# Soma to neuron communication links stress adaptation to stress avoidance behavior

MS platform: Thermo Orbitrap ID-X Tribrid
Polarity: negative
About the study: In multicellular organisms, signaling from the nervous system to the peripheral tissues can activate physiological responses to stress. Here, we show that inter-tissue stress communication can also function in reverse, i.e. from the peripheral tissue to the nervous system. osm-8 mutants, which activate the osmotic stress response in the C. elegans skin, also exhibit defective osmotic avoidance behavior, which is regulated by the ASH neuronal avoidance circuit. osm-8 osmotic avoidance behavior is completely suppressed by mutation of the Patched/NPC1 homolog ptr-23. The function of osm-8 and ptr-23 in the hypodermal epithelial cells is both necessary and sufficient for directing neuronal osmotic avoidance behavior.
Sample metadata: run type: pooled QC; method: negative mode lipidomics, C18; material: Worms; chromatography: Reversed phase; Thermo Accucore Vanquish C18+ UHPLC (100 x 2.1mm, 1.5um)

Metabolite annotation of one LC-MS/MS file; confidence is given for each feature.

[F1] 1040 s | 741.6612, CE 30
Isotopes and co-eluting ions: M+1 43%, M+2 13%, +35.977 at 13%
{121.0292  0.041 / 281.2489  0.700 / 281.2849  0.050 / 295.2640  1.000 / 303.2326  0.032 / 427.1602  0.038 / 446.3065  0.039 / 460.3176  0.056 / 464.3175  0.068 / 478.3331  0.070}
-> The ion is best explained as C45H89O7-.
Peaks: 121.0292 C7H5O2- | 281.2489 C18H33O2- | 281.2849 C19H37O- | 295.2640 C19H35O2-

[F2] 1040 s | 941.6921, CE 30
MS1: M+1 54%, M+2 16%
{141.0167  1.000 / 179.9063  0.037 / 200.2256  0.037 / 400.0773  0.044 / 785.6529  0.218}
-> Unassigned.

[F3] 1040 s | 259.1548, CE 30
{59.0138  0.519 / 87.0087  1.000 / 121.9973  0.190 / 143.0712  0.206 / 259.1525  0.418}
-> The ion is C13H23O5-. (p = 1.00).
Peaks: 59.0138 C2H3O2- | 87.0087 C3H3O3- | 143.0712 C7H11O3- | 259.1525 C13H23O5- precursor

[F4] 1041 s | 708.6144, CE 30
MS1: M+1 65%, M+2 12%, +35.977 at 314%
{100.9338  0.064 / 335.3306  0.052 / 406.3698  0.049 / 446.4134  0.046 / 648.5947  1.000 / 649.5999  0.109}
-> [M+CH3COO]- of Cer 41:2;O3, C41H79NO4. (p = 0.95).
Peaks: 406.3698 C26H48NO2- | 648.5947 C41H78NO4- (C2H4O2 lost)

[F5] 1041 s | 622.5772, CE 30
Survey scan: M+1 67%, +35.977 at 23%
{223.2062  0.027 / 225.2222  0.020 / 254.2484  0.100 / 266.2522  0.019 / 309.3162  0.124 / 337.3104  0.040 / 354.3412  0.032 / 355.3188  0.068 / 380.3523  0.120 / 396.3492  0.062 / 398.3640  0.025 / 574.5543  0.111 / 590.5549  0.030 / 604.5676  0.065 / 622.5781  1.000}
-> Ion C39H76NO4-, likely [M-H]- of C39H77NO4; structure open. (p = 0.99).
Peaks: 223.2062 C15H27O- | 225.2222 C15H29O- | 254.2484 C16H32NO- | 309.3162 C21H41O- | 337.3104 C22H41O2- | 380.3523 C24H46NO2- | 396.3492 C24H46NO3- | 398.3640 C24H48NO3- | 604.5676 C39H74NO3- (H2O lost) | 622.5781 C39H76NO4- precursor

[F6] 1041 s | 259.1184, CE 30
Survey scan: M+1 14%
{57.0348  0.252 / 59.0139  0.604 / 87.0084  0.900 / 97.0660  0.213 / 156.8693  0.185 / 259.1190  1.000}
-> The ion is C12H19O6-. (p = 0.99).
Peaks: 57.0348 C3H5O- | 59.0139 C2H3O2- | 87.0084 C3H3O3- | 97.0660 C6H9O- | 259.1190 C12H19O6- precursor

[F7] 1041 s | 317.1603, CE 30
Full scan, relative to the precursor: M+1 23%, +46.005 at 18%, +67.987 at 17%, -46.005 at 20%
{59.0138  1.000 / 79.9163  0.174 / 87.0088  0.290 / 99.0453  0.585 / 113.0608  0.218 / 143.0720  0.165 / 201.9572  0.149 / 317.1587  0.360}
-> The ion is C15H25O7-. (p = 0.92).
Peaks: 59.0138 C2H3O2- | 87.0088 C3H3O3- | 99.0453 C5H7O2- | 113.0608 C6H9O2- | 143.0720 C7H11O3- | 317.1587 C15H25O7- precursor

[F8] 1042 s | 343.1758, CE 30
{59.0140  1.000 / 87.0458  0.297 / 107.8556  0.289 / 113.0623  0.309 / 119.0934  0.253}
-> The ion is C17H27O7-. (p = 0.97).
Peaks: 59.0140 C2H3O2- | 87.0458 C4H7O2-

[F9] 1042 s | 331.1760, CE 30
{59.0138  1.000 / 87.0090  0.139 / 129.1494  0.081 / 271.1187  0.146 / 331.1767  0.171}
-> The ion is C16H27O7-. (p = 0.98).
Peaks: 59.0138 C2H3O2- | 87.0090 C3H3O3- | 271.1187 C13H19O6- (C3H8O lost) | 331.1767 C16H27O7- precursor

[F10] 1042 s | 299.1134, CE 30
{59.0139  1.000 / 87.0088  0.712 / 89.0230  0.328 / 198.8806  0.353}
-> The ion is C14H19O7-. (p = 1.00).
Peaks: 59.0139 C2H3O2- | 87.0088 C3H3O3-

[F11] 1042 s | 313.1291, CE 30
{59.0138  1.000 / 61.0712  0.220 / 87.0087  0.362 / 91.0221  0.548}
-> The ion is C15H21O7-. Another ion of the same compound would help confirm this. (p = 0.91).
Peaks: 59.0138 C2H3O2- | 87.0087 C3H3O3-

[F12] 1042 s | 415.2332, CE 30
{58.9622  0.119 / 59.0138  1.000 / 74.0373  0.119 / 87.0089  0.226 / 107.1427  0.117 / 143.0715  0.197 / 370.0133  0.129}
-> The ion is C21H35O8-. (p = 0.98).
Peaks: 59.0138 C2H3O2- | 87.0089 C3H3O3- | 143.0715 C7H11O3-

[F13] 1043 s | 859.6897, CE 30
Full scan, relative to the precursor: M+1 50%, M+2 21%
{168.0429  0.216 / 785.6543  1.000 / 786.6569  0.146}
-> [M+CH3COO]- of SM 41:1;O2, C46H93N2O6P. (p = 0.97).
Peaks: 168.0429 C4H11NO4P- | 785.6543 C45H90N2O6P- (C3H6O2 lost)

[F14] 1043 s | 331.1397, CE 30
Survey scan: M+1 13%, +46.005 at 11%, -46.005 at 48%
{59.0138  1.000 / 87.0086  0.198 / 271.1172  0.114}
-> The ion is C15H23O8-. (p = 0.99).
Peaks: 59.0138 C2H3O2- | 87.0086 C3H3O3-

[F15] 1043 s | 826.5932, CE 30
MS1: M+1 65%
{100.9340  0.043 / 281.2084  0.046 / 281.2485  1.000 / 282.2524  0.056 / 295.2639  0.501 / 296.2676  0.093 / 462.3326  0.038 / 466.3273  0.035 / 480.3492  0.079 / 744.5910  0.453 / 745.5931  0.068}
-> Unknown.

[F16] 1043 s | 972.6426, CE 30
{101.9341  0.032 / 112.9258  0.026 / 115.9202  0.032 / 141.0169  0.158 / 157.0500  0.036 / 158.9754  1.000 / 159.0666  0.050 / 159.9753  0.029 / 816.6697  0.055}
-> No confident match or formula.

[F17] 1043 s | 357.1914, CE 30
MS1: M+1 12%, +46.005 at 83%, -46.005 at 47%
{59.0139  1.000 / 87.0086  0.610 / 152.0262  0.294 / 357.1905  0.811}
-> The ion is C18H29O7-. (p = 0.94).
Peaks: 59.0139 C2H3O2- | 87.0086 C3H3O3- | 357.1905 C18H29O7- precursor

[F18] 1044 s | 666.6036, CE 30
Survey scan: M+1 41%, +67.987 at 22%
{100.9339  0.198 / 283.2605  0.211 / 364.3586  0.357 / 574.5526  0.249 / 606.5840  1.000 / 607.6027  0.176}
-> [M+CH3COO]- of Cer 39:1;O2, C39H77NO3. (p = 0.91).
Peaks: 364.3586 C24H46NO- | 606.5840 C39H76NO3- (C2H4O2 lost) | 607.6027 C40H79O3- (CHNO2 lost)

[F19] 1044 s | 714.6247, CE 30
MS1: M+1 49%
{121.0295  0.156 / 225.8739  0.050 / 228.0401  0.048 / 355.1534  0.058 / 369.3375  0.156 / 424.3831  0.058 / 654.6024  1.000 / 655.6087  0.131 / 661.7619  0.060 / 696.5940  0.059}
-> The ion is C42H84NO7-. Likely class: Sphingolipids. (p = 1.00).
Peaks: 121.0295 C7H5O2- | 369.3375 C23H45O3- | 654.6024 C40H80NO5- (C2H4O2 lost)

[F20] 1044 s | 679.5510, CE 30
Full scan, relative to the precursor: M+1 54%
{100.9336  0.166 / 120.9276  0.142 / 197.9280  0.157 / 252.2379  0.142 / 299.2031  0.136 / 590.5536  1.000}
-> Not annotated.

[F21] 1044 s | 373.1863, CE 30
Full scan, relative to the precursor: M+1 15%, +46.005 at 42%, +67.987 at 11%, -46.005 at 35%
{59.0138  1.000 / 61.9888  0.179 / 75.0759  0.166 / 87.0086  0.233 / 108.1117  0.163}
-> The ion is C18H29O8-. (p = 0.90).
Peaks: 59.0138 C2H3O2- | 87.0086 C3H3O3-

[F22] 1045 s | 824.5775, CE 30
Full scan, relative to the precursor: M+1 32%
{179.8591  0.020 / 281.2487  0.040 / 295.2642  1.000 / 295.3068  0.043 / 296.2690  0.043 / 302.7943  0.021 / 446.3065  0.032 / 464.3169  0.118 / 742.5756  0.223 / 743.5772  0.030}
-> No annotation.

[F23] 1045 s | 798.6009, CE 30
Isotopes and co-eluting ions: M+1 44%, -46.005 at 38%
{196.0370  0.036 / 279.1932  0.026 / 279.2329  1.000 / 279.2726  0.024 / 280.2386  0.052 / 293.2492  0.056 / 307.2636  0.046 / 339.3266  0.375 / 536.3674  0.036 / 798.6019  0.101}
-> [M-H]- of PE 18:2_22:0, C45H86NO8P (rule-based lipid annotation).
Peaks: 279.2329 C18H31O2- | 293.2492 C19H33O2- | 307.2636 C20H35O2- | 339.3266 C22H43O2- | 798.6019 C45H85NO8P- precursor

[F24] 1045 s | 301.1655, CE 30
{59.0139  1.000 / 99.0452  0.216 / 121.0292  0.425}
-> The ion is C15H25O6-. (p = 0.98).
Peaks: 59.0139 C2H3O2- | 99.0452 C5H7O2- | 121.0292 C7H5O2-

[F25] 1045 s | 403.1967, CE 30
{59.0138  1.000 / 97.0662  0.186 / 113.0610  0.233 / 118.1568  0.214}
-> The ion is C19H31O9-. (p = 0.99).
Peaks: 59.0138 C2H3O2- | 97.0662 C6H9O- | 113.0610 C6H9O2-

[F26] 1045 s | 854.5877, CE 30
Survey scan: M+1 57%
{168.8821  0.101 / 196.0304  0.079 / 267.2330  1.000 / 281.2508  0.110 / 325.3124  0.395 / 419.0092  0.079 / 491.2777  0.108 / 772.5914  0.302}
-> No confident match or formula.

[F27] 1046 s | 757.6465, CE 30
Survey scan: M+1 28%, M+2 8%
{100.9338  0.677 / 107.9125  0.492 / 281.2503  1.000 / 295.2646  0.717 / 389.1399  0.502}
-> No annotation.

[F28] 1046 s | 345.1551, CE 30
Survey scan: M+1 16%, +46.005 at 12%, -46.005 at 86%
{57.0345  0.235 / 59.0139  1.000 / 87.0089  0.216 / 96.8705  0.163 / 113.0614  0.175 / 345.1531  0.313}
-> The ion is C16H25O8-. (p = 0.97).
Peaks: 57.0345 C3H5O- | 59.0139 C2H3O2- | 87.0089 C3H3O3- | 113.0614 C6H9O2- | 345.1531 C16H25O8- precursor

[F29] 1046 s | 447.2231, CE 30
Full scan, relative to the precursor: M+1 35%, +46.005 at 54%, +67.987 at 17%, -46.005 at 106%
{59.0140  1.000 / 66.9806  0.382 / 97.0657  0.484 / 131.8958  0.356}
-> The ion is C21H35O10-. (p = 0.96).
Peaks: 59.0140 C2H3O2- | 97.0657 C6H9O-
